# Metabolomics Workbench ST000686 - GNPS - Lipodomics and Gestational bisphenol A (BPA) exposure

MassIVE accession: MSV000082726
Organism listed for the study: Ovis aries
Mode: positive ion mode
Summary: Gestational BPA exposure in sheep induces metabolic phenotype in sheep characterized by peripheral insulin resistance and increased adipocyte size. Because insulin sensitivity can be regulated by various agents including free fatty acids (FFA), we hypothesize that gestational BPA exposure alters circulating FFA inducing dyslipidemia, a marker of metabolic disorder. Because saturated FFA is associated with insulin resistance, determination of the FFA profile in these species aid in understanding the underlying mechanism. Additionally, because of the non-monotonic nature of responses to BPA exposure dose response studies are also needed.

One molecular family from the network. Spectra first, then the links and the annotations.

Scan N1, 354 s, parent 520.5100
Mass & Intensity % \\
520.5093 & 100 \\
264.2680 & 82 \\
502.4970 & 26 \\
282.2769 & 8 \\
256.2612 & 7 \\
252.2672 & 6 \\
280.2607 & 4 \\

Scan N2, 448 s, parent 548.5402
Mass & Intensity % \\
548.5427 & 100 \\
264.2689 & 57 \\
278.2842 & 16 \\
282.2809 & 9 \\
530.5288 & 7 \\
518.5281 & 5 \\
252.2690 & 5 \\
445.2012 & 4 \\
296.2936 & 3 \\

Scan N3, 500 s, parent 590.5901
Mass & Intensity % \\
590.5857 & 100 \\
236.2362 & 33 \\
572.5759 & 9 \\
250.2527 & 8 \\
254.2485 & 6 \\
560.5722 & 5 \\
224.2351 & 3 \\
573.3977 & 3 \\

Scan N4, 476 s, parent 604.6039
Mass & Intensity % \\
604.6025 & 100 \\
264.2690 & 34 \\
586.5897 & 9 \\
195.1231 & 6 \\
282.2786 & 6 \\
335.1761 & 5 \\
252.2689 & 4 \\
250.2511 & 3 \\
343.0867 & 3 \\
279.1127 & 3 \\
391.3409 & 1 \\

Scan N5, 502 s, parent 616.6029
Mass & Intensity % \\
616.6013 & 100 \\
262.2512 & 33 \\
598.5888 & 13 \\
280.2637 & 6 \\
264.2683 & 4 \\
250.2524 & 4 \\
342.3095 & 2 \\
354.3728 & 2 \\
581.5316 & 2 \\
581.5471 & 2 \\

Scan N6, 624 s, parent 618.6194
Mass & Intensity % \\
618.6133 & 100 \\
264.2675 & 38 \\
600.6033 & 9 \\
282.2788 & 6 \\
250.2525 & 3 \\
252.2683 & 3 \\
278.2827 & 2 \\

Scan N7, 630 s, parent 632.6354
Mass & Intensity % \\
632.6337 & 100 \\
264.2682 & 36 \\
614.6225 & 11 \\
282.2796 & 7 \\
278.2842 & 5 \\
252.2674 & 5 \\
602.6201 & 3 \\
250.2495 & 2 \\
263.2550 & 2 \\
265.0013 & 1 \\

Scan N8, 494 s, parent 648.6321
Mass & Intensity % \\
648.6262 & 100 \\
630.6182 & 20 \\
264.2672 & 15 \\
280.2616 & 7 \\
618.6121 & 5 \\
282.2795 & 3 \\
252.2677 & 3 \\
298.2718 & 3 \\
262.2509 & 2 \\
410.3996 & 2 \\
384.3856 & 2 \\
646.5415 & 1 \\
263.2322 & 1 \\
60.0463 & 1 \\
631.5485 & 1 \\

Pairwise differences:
N7 - N6: 14.0160 (+CH2)
N7 - N2: 84.0952 (+C6H12)
N7 - N4: 28.0316 (+C2H4)
N6 - N3: 28.0293 (+C2H4)
N6 - N1: 98.1094 (+C7H14)
N8 - N6: 30.0126 (+CH2O)
N6 - N5: 2.0165 (+H2)

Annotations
N7: Fragment formulas: 614.6225 C42H80NO+, 282.2796 C18H36NO+, 264.2682 C18H34N+. Head-group and chain ions give ceramide: Cer 18:1;O2/24:0, C42H83NO3, [M+H-H2O]+. Double-bond positions are not determined.
N6: Head-group and chain ions give ceramide: Cer 18:1;O2/23:0, C41H81NO3, [M+H-H2O]+. Double-bond positions are not determined.
N2: Lipid: Cer 18:1;O2/18:0 (C36H71NO3, [M+H-H2O]+).
N4: Peaks explained: 586.5897 C40H76NO+, 282.2786 C18H36NO+, 264.2690 C18H34N+. Composition C40H78NO2+; not identified further.
N3: Main product ions: 572.5759 C39H74NO+, 254.2485 C16H32NO+, 250.2527 C17H32N+, 236.2362 C16H30N+. Composition C39H76NO2+; not identified further.
N1: Composition C34H66NO2+; not identified further.
N8: Head-group and chain ions give ceramide: Cer 18:1;O2/24:1, C42H81NO3, [M+H]+.
N5: Composition C41H78NO2+; not identified further.
